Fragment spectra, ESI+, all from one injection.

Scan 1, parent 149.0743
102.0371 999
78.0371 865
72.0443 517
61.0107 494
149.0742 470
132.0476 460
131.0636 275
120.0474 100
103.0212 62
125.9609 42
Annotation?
Composition C5H13N2OS+; not identified further. Confidence 1.00. Observed at 3.5 min.

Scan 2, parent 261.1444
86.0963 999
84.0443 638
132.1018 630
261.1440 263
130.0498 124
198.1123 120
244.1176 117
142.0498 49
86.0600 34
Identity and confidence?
Putatively gamma-Glutamylleucine (C11H20N2O5, [M+H]+): C(CC(C)C)(NC(=O)CCC(N)C(=O)O)C(=O)O Regioisomers cannot be ruled out by MS2. Observed at 3.3 min.

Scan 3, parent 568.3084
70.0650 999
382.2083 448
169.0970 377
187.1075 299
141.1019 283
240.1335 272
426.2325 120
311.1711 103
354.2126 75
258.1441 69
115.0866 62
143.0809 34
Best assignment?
Ion C25H42N7O8+, likely [M+H]+ of C25H41N7O8; structure open. Confidence 0.94. Observed at 3.2 min.
Structure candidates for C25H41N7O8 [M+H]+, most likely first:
0.22 CC(N)C(=O)NC(C)C(=O)N1CCCC1C(=O)NC(C)C(=O)NC(C)C(=O)N1CCCC1C(=O)NC(C)C(=O)O (in silico)
0.78 something else

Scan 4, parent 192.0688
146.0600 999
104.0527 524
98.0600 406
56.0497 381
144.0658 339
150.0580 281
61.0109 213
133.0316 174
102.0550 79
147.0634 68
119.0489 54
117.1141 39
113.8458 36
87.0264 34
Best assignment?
N-acetyl-dl-methionine, C7H13NO3S, [M+H]+, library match (level 2). SMILES CSCCC(NC(C)=O)C(=O)O Ambiguous: CCCC(=O)NC(CS)C(=O)O fits too. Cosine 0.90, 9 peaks. Observed at 3.2 min.

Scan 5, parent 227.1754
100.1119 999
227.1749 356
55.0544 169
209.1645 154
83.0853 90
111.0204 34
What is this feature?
Composition C12H23N2O2+; not identified further. Confidence 1.00. Observed at 3.4 min.

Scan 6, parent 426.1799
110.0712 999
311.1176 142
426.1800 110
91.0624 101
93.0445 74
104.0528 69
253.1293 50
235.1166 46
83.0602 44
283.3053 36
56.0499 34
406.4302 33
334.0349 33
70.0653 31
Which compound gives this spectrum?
Ion C18H28N5O5S+, likely [M+H]+ of C18H27N5O5S; structure open. Confidence 0.98. Observed at 3.4 min.
Structure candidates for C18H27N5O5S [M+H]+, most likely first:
0.22 CSCCC(NC(C)=O)C(=O)NC(Cc1cnc[nH]1)C(=O)N1CCCC1C(=O)O (in silico)
0.78 something else

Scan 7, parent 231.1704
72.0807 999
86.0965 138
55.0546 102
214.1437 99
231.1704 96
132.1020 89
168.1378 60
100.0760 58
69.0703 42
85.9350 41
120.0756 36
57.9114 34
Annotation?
Ion C11H23N2O3+, likely [M+H]+ of C11H22N2O3; structure open. Confidence 0.99. Observed at 3.3 min.
Structure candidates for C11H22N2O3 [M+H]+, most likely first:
0.15 Valylleucine, CC(C)CC(NC(=O)C(N)C(C)C)C(=O)O
0.09 ValylIsoleucine, CCC(C)C(NC(=O)C(N)C(C)C)C(=O)O
0.76 something else

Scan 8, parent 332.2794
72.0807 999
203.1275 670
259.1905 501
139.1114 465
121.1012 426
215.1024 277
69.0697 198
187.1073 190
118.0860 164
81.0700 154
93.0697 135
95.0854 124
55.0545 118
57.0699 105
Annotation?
Composition C18H38NO4+; not identified further. Class: Fatty Acyls. Confidence 0.97. Observed at 3.3 min.

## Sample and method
Source: Mus musculus
Acquired on: Q Exactive
This injection: genotype: Baat knockout; material: jejunum; extract: 70% methanol
Dataset: BAAT knockout mouse metabolome
